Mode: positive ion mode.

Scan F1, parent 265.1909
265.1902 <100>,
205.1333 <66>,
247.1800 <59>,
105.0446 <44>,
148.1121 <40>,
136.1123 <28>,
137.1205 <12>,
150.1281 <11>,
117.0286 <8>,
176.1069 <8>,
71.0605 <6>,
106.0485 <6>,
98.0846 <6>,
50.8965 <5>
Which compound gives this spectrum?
Assigned ions: 247.1800 C15H23N2O+, 205.1333 C12H17N2O+, 148.1121 C10H14N+, 136.1123 C9H14N+. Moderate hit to Oxymatrine, O=C1CCCC2C3CCC[N+]4([O-])CCCC(CN12)C34; C15H24N2O2 as [M+H]+. The formula is firmer than the structure. tR 101 s.

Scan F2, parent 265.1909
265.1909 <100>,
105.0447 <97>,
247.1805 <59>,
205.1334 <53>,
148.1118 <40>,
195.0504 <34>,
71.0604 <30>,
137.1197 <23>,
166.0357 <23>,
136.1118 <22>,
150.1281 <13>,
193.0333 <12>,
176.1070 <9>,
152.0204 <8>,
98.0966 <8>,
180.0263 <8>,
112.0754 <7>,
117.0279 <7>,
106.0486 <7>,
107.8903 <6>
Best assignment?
Peaks explained: 247.1805 C15H23N2O+, 205.1334 C12H17N2O+, 148.1118 C10H14N+, 105.0447 C6H5N2+. Composition C15H25N2O2+; not identified further. Likely class: Lupin alkaloids. Confidence 1.00. tR 93 s.

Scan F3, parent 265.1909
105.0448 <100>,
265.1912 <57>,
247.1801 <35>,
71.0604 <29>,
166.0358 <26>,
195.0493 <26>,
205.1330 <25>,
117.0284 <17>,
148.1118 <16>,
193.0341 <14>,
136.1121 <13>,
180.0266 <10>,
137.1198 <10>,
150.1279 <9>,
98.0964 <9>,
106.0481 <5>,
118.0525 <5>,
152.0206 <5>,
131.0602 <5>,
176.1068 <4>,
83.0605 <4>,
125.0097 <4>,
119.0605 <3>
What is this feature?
Fragments: 247.1801 C15H23N2O+, 205.1330 C12H17N2O+, 105.0448 C6H5N2+, 71.0604 C3H7N2+. Composition C15H25N2O2+; not identified further. Likely class: Lupin alkaloids. Confidence 0.97. tR 89 s.

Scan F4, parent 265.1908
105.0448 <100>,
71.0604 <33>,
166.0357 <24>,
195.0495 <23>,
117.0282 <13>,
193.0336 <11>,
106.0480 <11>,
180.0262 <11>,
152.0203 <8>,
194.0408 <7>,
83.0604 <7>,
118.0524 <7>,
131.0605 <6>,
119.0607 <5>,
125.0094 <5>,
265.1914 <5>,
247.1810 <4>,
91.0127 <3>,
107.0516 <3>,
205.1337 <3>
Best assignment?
Main product ions: 247.1810 C15H23N2O+, 131.0605 C8H7N2+, 119.0607 C7H7N2+, 105.0448 C6H5N2+, 83.0604 C4H7N2+, 71.0604 C3H7N2+. Composition C15H25N2O2+; not identified further. Likely class: Lupin alkaloids. Confidence 0.97. tR 83 s.

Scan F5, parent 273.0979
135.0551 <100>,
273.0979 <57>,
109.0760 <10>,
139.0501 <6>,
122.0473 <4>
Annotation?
Main product ions: 139.0501 C6H7N2O2+, 135.0551 C7H7N2O+, 109.0760 C6H9N2+. [M+H]+ of Pyrinuron (C13H12N4O3); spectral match. O=C(NCc1cccnc1)Nc1ccc([N+](=O)[O-])cc1. tR 195 s.

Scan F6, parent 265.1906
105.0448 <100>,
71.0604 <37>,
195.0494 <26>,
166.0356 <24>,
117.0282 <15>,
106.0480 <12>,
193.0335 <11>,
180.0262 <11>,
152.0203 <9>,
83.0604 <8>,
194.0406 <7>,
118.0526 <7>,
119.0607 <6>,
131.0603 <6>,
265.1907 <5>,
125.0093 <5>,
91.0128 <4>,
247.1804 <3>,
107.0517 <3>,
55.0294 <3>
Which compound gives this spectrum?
Fragments: 105.0448 C6H5N2+, 71.0604 C3H7N2+. Composition C15H25N2O2+; not identified further. Confidence 0.97. tR 82 s.

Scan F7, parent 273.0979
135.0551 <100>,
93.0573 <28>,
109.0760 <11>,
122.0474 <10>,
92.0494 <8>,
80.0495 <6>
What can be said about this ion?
Fragments: 135.0551 C7H7N2O+, 109.0760 C6H9N2+, 92.0494 C6H6N+. C13H12N4O3, seen as [M+H]+. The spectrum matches Pyrinuron, O=C(NCc1cccnc1)Nc1ccc([N+](=O)[O-])cc1 (MSI level 2). tR 195 s.

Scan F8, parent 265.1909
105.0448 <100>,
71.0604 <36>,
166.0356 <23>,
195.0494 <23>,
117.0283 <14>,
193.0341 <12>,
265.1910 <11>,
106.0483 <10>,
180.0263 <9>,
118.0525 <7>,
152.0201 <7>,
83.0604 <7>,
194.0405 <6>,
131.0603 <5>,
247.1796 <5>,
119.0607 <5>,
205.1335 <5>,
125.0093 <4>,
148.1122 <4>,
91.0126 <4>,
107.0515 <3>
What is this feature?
Peaks explained: 131.0603 C8H7N2+, 105.0448 C6H5N2+, 83.0604 C4H7N2+, 71.0604 C3H7N2+. Composition C15H25N2O2+; not identified further. Likely class: Lupin alkaloids. Confidence 0.97. tR 85 s.

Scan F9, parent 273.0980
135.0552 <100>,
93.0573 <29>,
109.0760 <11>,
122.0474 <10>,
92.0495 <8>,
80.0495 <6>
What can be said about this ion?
Fragments: 135.0552 C7H7N2O+, 109.0760 C6H9N2+, 92.0495 C6H6N+, 80.0495 C5H6N+. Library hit: Pyrinuron; C13H12N4O3; [M+H]+; O=C(NCc1cccnc1)Nc1ccc([N+](=O)[O-])cc1. tR 191 s.

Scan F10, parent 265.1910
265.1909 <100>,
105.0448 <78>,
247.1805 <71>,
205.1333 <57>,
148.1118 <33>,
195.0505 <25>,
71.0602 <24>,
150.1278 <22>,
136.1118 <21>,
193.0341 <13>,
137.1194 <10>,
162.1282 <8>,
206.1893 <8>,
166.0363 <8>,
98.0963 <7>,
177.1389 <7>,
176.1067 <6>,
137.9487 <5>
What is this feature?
Composition C15H25N2O2+; not identified further. Likely class: Lupin alkaloids. Confidence 1.00. tR 95 s.

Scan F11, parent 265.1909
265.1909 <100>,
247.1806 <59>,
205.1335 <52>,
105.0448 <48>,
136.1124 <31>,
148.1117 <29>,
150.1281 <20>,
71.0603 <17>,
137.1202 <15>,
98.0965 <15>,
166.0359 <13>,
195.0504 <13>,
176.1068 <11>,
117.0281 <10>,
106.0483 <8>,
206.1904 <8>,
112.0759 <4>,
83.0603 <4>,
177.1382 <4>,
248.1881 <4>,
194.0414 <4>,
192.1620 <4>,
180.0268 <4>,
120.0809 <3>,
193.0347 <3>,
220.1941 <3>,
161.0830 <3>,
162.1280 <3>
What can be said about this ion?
Assigned ions: 247.1806 C15H23N2O+, 205.1335 C12H17N2O+, 148.1117 C10H14N+, 136.1124 C9H14N+. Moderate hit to Oxymatrine, O=C1CCCC2C3CCC[N+]4([O-])CCCC(CN12)C34; C15H24N2O2 as [M+H]+. The formula is firmer than the structure. Class: Alkaloids and derivatives / Lupin alkaloids. tR 79 s.

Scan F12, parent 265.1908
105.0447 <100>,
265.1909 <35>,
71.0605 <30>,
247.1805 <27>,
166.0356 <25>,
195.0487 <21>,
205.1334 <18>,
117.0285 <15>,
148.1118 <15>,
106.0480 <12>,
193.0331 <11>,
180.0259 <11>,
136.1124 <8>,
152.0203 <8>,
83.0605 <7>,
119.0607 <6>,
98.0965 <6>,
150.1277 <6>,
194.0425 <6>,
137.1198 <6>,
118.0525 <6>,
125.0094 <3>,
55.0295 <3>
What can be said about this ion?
Peaks explained: 247.1805 C15H23N2O+, 205.1334 C12H17N2O+, 148.1118 C10H14N+, 136.1124 C9H14N+, 105.0447 C6H5N2+, 71.0605 C3H7N2+. Composition C15H25N2O2+; not identified further. Confidence 0.97. tR 88 s.

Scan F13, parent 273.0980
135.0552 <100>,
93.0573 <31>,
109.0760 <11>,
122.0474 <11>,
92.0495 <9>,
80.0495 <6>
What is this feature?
Fragment formulas: 135.0552 C7H7N2O+, 109.0760 C6H9N2+. Pyrinuron, C13H12N4O3, [M+H]+, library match (level 2). SMILES O=C(NCc1cccnc1)Nc1ccc([N+](=O)[O-])cc1. tR 194 s.

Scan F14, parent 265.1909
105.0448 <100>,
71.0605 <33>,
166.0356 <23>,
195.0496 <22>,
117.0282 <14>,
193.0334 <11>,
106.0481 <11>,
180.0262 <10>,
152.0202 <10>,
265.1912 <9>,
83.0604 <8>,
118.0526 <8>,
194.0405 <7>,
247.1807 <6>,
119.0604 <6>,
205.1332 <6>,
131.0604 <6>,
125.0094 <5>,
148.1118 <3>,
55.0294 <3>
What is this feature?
Composition C15H25N2O2+; not identified further. Likely class: Lupin alkaloids. Confidence 0.97. tR 80 s.

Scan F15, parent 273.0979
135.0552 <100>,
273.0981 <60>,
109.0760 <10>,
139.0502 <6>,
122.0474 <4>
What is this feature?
Fragment formulas: 135.0552 C7H7N2O+, 109.0760 C6H9N2+. Neutral formula C13H12N4O3 ([M+H]+); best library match Pyrinuron, SMILES O=C(NCc1cccnc1)Nc1ccc([N+](=O)[O-])cc1. tR 193 s.

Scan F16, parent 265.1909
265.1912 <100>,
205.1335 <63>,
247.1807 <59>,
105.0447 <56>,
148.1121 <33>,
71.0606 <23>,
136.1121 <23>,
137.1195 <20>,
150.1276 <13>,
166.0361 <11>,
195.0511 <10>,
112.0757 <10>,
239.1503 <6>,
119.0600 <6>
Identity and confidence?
The precursor loses H2O (water) to 247.1807. [M+H]+ of C15H24N2O2. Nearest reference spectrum Oxymatrine, O=C1CCCC2C3CCC[N+]4([O-])CCCC(CN12)C34; the fit is partial, so an isomer is as likely. Class: Alkaloids and derivatives > Lupin alkaloids. tR 98 s.

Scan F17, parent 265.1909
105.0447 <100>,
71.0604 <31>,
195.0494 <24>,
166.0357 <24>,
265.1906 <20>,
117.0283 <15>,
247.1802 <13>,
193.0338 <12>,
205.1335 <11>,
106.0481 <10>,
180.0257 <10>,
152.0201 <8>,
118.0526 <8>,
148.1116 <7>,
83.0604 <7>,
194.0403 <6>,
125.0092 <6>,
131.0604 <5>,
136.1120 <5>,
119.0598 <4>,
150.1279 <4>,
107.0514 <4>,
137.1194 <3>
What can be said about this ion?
Peaks explained: 105.0447 C6H5N2+, 71.0604 C3H7N2+. Composition C15H25N2O2+; not identified further. Likely class: Lupin alkaloids. Confidence 0.97. tR 86 s.

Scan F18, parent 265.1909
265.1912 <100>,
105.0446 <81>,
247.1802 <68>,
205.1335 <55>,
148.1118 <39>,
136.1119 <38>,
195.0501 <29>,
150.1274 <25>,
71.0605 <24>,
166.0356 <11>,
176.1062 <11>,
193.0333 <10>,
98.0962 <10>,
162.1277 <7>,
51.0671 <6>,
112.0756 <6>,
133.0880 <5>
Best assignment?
Peaks explained: 247.1802 C15H23N2O+, 205.1335 C12H17N2O+, 148.1118 C10H14N+, 105.0446 C6H5N2+. Composition C15H25N2O2+; not identified further. Likely class: Lupin alkaloids. Confidence 1.00. tR 96 s.

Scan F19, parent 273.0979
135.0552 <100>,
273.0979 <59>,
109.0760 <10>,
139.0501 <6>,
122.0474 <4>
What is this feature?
Pyrinuron, C13H12N4O3, [M+H]+, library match (level 2). SMILES O=C(NCc1cccnc1)Nc1ccc([N+](=O)[O-])cc1. tR 194 s.

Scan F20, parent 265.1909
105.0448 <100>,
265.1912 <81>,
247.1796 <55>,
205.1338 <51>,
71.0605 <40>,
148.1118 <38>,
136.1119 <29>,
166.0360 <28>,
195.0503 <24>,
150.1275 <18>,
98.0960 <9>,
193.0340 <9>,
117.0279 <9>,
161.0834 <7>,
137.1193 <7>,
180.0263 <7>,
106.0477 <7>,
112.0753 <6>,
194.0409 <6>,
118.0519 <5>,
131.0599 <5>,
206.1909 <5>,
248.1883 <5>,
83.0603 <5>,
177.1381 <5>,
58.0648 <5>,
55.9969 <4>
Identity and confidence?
Fragment formulas: 247.1796 C15H23N2O+, 205.1338 C12H17N2O+, 105.0448 C6H5N2+, 71.0605 C3H7N2+. Composition C15H25N2O2+; not identified further. Confidence 1.00. tR 92 s.

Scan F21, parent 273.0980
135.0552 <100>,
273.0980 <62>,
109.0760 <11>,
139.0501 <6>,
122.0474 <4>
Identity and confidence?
Main product ions: 139.0501 C6H7N2O2+, 135.0552 C7H7N2O+, 109.0760 C6H9N2+. [M+H]+ of Pyrinuron (C13H12N4O3); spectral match. O=C(NCc1cccnc1)Nc1ccc([N+](=O)[O-])cc1. tR 191 s.

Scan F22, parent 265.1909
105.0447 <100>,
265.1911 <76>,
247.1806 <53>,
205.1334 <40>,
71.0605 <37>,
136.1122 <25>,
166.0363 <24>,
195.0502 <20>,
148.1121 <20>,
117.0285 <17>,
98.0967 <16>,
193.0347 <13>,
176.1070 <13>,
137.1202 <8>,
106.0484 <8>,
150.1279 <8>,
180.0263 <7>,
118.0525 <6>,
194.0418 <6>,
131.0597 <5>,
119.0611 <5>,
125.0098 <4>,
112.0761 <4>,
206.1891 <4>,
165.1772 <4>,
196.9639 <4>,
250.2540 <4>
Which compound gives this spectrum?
Fragment formulas: 247.1806 C15H23N2O+, 205.1334 C12H17N2O+, 105.0447 C6H5N2+. Composition C15H25N2O2+; not identified further. Likely class: Lupin alkaloids. Confidence 1.00. tR 90 s.

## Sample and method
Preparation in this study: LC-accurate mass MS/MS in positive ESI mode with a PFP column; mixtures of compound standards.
This injection: run type: standard; material: mixture of reference compounds (metabolites and exposome chemicals); method: positive ESI, PFP column
Project: 2022 CASMI Contest - Raw Data
Tags: CASMI Metabolomics
Accession: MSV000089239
